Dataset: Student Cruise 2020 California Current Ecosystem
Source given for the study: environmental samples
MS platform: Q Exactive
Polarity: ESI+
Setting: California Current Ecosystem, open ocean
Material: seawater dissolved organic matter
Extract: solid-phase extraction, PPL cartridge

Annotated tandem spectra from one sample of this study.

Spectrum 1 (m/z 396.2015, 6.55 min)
361.165: 100 "C20H25O6+ (H2O + NH3 lost)"; 379.176: 81 "C20H27O7+ (NH3 lost)"; 315.159: 46 "C19H23O4+ (CH7NO3 lost)"; 343.154: 42 "C20H23O5+ (2 H2O + NH3 lost)"; 333.170: 40 "C19H25O5+ (CH5NO2 lost)"; 347.149: 40; 301.144: 33 "C18H21O4+ (C2H9NO3 lost)"; 283.133: 25 "C18H19O3+ (C2H11NO4 lost)"; 255.138: 24 "C17H19O2+ (C3H11NO5 lost)"; 329.139: 23 "C19H21O5+ (CH9NO2 lost)"; 319.155: 21 "C18H23O5+ (C2H7NO2 lost)"; 297.149: 21 "C19H21O3+ (CH9NO4 lost)"; 379.137: 19; 179.107: 17 "C11H15O2+"; 273.149: 17 "C17H21O3+ (C3H9NO4 lost)"; 396.204: 17 "C20H30NO7+ (precursor)"; 287.165: 15 "C18H23O3+ (C2H7NO4 lost)"; 361.127: 15
ID: C20H30NO7+; most likely C20H26O7 as [M+NH4]+. No structure assigned.

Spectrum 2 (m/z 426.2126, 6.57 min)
391.175: 100 "C21H27O7+ (H2O + NH3 lost)"; 409.190: 61; 331.154: 61 "C19H23O5+ (C2H9NO3 lost)"; 345.170: 48 "C20H25O5+ (CH7NO3 lost)"; 377.161: 45 "C20H25O7+ (CH7NO lost)"; 373.164: 45 "C21H25O6+ (2 H2O + NH3 lost)"; 363.181: 41 "C20H27O6+ (CH5NO2 lost)"; 359.149: 37 "C20H23O6+ (CH9NO2 lost)"; 313.144: 31 "C19H21O4+ (C2H11NO4 lost)"; 285.149: 26 "C18H21O3+ (C3H11NO5 lost)"; 349.165: 23 "C19H25O6+ (C2H7NO2 lost)"; 373.203: 22; 171.117: 21 "C13H15+"; 271.134: 20; 327.159: 20 "C20H23O4+ (CH9NO4 lost)"; 299.165: 20 "C19H23O3+ (C2H9NO5 lost)"; 147.117: 19 "C11H15+"; 303.160: 19 "C18H23O4+ (C3H9NO4 lost)"
ID: C21H32NO8+; most likely C21H28O8 as [M+NH4]+. No structure assigned.

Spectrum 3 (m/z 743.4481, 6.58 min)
743.450: 100 "C48H57F2N4O+ (precursor)"; 135.081: 63 "C9H11O+"; 124.112: 56 "C8H14N+"; 150.128: 31 "C10H16N+"; 276.195: 30 "C15H24N4O+•"; 258.186: 18 "C17H24NO+"; 107.086: 16 "C8H11+"; 162.128: 14 "C11H16N+"; 725.441: 12 "C48H55F2N4+ (H2O lost)"; 163.137: 8; 91.055: 7; 93.071: 5; 115.055: 5; 120.081: 5; 230.191: 4 "C16H24N+"; 497.336: 4; 109.066: 4 "C7H9O+"; 148.113: 4
ID: Best formula C48H56F2N4O as [M+H]+; not identified further.

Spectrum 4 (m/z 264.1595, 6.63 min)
264.159: 100 "C15H22NO3+ (precursor)"; 247.133: 35 "C15H19O3+ (NH3 lost)"; 109.029: 33 "C6H5O2+ (C9H17NO lost)"; 222.149: 23 "C13H20NO2+ (C2H2O lost)"; 192.102: 22 "C11H14NO2+ (C4H8O lost)"; 150.091: 11 "C9H12NO+ (C6H10O2 lost)"; 204.138: 11 "C13H18NO+ (C2H4O2 lost)"; 236.165: 11 "C14H22NO2+ (CO lost)"; 210.113: 9 "C11H16NO3+ (C4H6 lost)"; 105.070: 8 "C8H9+ (C7H13NO3 lost)"; 110.032: 4; 101.060: 4 "C5H9O2+ (C10H13NO lost)"; 246.148: 4; 205.123: 3 "C13H17O2+ (C2H5NO lost)"; 232.096: 3; 194.154: 3 "C12H20NO+ (C3H2O2 lost)"; 122.097: 3 "C8H12N+ (C7H10O3 lost)"; 164.107: 3 "C10H14NO+ (C5H8O2 lost)"
ID: The ion is C15H22NO3+.

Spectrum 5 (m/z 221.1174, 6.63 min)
161.096: 100 "C11H13O+ (C2H4O2 lost)"; 203.107: 48 "C13H15O2+ (H2O lost)"; 165.055: 46 "C9H9O3+ (C4H8 lost)"; 221.117: 36 "C13H17O3+ (precursor)"; 85.029: 28 "C4H5O2+ (C9H12O lost)"; 137.096: 22 "C9H13O+ (C4H4O2 lost)"; 189.054: 17; 133.101: 15; 175.112: 15 "C12H15O+ (CH2O2 lost)"; 163.075: 14 "C10H11O2+ (C3H6O lost)"; 147.117: 14 "C11H15+ (C2H2O3 lost)"; 143.049: 11 "C10H7O+ (C3H10O2 lost)"; 119.086: 11 "C9H11+ (C4H6O3 lost)"; 105.070: 11 "C8H9+ (C5H8O3 lost)"; 161.132: 10; 83.050: 10 "C5H7O+ (C8H10O2 lost)"; 161.060: 8 "C10H9O2+ (C3H8O lost)"; 179.107: 8 "C11H15O2+ (C2H2O lost)"
ID: The ion is C13H17O3+.

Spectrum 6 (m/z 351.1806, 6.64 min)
351.183: 100 "C19H27O6+ (precursor)"; 153.055: 85 "C8H9O3+ (C11H18O3 lost)"; 333.170: 81 "C19H25O5+ (H2O lost)"; 287.164: 44 "C18H23O3+ (CH2O2 + H2O lost)"; 273.149: 37 "C17H21O3+ (C2H6O3 lost)"; 315.160: 35 "C19H23O4+ (2 H2O lost)"; 107.086: 31 "C8H11+"; 334.170: 30; 319.157: 29; 157.101: 29 "C12H13+ (C7H14O6 lost)"; 171.117: 29 "C13H15+ (C6H12O6 lost)"; 255.138: 28 "C17H19O2+ (C2H8O4 lost)"; 133.101: 27; 301.144: 27 "C18H21O4+ (CH6O2 lost)"; 305.175: 27 "C18H25O4+ (CH2O2 lost)"; 161.096: 27 "C11H13O+ (C8H14O5 lost)"; 231.138: 26 "C15H19O2+ (C4H8O4 lost)"; 135.081: 26 "C9H11O+"
ID: The ion is C19H27O6+.

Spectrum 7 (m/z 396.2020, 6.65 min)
361.165: 100 "C20H25O6+ (H2O + NH3 lost)"; 379.176: 98 "C20H27O7+ (NH3 lost)"; 343.155: 46 "C20H23O5+ (2 H2O + NH3 lost)"; 315.159: 46 "C19H23O4+ (CH7NO3 lost)"; 333.170: 42 "C19H25O5+ (CH5NO2 lost)"; 301.144: 36 "C18H21O4+ (C2H9NO3 lost)"; 347.150: 30 "C19H23O6+ (CH7NO lost)"; 319.155: 29 "C18H23O5+ (C2H7NO2 lost)"; 283.133: 28 "C18H19O3+ (C2H11NO4 lost)"; 255.139: 28 "C17H19O2+ (C3H11NO5 lost)"; 329.139: 26 "C19H21O5+ (CH9NO2 lost)"; 396.202: 25 "C20H30NO7+ (precursor)"; 135.081: 21 "C9H11O+"; 269.154: 21 "C18H21O2+ (C2H9NO5 lost)"; 273.149: 20 "C17H21O3+ (C3H9NO4 lost)"; 297.149: 19 "C19H21O3+ (CH9NO4 lost)"; 287.165: 19 "C18H23O3+ (C2H7NO4 lost)"; 171.117: 18 "C13H15+"
ID: C20H30NO7+; most likely C20H26O7 as [M+NH4]+. No structure assigned.

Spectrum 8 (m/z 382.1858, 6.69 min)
365.161: 100 "C19H25O7+ (NH3 lost)"; 347.150: 82 "C19H23O6+ (H2O + NH3 lost)"; 347.187: 73; 319.155: 56 "C18H23O5+ (CH5NO2 lost)"; 365.198: 48; 329.176: 45; 301.145: 40 "C18H21O4+ (CH7NO3 lost)"; 333.135: 34 "C18H21O6+ (CH7NO lost)"; 287.129: 32 "C17H19O4+ (C2H9NO3 lost)"; 329.139: 29 "C19H21O5+ (2 H2O + NH3 lost)"; 301.181: 27; 315.124: 27 "C18H19O5+ (CH9NO2 lost)"; 259.134: 25 "C16H19O3+ (C3H9NO4 lost)"; 119.086: 24 "C9H11+"; 273.150: 23 "C17H21O3+ (C2H7NO4 lost)"; 305.140: 22 "C17H21O5+ (C2H7NO2 lost)"; 241.123: 21 "C16H17O2+ (C3H11NO5 lost)"; 269.117: 21 "C17H17O3+ (C2H11NO4 lost)"
ID: C19H28NO7+; most likely C19H24O7 as [M+NH4]+. No structure assigned.
